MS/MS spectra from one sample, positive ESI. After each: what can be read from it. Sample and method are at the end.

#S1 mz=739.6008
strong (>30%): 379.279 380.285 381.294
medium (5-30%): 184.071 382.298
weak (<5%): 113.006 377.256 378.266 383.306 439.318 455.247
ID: Ion formula C42H84NaO8+; adduct and structure open. Elutes at 8.8 min.

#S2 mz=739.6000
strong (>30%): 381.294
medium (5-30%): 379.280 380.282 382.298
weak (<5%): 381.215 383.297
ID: Ion formula C42H84NaO8+; adduct and structure open. Elutes at 8.9 min.

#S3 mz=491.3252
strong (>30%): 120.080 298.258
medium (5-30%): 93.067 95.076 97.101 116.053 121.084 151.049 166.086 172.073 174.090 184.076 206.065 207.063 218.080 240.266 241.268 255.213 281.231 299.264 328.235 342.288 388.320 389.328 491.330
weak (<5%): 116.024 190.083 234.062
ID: C28H47N2O3S+; most likely C28H46N2O3S as [M+H]+. No structure assigned. Class: Carboxylic acids and derivatives. Elutes at 9.1 min.
Assigned peaks: m/z 93.067 C2H9N2O2+; m/z 97.101 C7H13+; m/z 116.053 C5H10NS+; m/z 120.080 C8H10N+; m/z 151.049 C7H7N2O2+; m/z 166.086 C9H12NO2+; m/z 172.073 C11H10NO+; m/z 174.090 C11H12NO+; m/z 184.076 C12H10NO+; m/z 218.080 C12H12NO3+; m/z 240.266 C16H34N+; m/z 255.213 C16H31S+; m/z 281.231 C18H33S+; m/z 298.258 C18H36NS+; m/z 491.330 C28H47N2O3S+ precursor
Chance of each structure for C28H46N2O3S [M+H]+: CCCCCCCCCCCCCCCC1NC(C(=O)NC(Cc2ccccc2)C(=O)O)CS1 (in silico): 0.19; something else: 0.81

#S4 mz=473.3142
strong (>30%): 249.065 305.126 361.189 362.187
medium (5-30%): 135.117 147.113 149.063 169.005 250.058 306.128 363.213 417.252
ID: C29H46O3P+; most likely C29H45O3P as [M+H]+. No structure assigned. Elutes at 9.5 min.
Assigned peaks: m/z 135.117 C10H15+; m/z 169.005 C7H6O3P+; m/z 249.065 C13H14O3P+; m/z 305.126 C17H22O3P+; m/z 361.189 C21H30O3P+; m/z 417.252 C25H38O3P+ loss of C4H8
Chance of each structure for C29H45O3P [M+H]+: CC(C)(C)c1ccc(OP(C)(=O)Oc2ccc(C(C)(C)C)cc2C(C)(C)C)c(C(C)(C)C)c1: 0.25; bis(2,4-ditert-butylphenyl) methyl phosphite, COP(Oc1ccc(C(C)(C)C)cc1C(C)(C)C)Oc1ccc(C(C)(C)C)cc1C(C)(C)C: 0.14; Cc1cc(C(C)(C)C)c(OP(O)Oc2ccc(C(C)(C)C)cc2C(C)(C)C)c(C(C)(C)C)c1: 0.11; something else: 0.50

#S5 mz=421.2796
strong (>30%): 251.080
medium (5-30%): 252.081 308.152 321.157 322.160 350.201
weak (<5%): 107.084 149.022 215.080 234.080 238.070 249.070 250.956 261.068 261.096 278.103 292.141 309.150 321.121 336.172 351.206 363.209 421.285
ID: C27H37N2O2+; most likely C27H36N2O2 as [M+H]+. No structure assigned. Class: Anthracenes. Elutes at 10.0 min.
Assigned peaks: m/z 251.080 C15H11N2O2+; m/z 321.157 C20H21N2O2+; m/z 421.285 C27H37N2O2+ precursor
Chance of each structure for C27H36N2O2 [M+H]+: 1-(2-ethylhexylamino)-4-(pentylamino)anthracene-9,10-dione, CCCCCNc1ccc(NCC(CC)CCCC)c2c1C(=O)c1ccccc1C2=O: 0.10; CCCCCCCCNc1ccc(NCCCCC)c2c1C(=O)c1ccccc1C2=O (in silico): 0.09; CCCCC(CC)CNc1ccc(NCCC(C)C)c2c1C(=O)c1ccccc1C2=O: 0.09; something else: 0.72

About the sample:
Sample origin: Mus musculus
Instrument: maXis
Run details: background: antibiotic treated (ampicillin, vancomycin, neomycin, metronidazole); method: C18 reverse phase, ESI positive, maXis Impact HD; health: healthy; material: stomach; extract: methanol-water (7:3); treatment: gavage of phenylalanocholic, leucocholic and tyrosocholic acid mix
Project: Antibiotic Mice All Tissue
MassIVE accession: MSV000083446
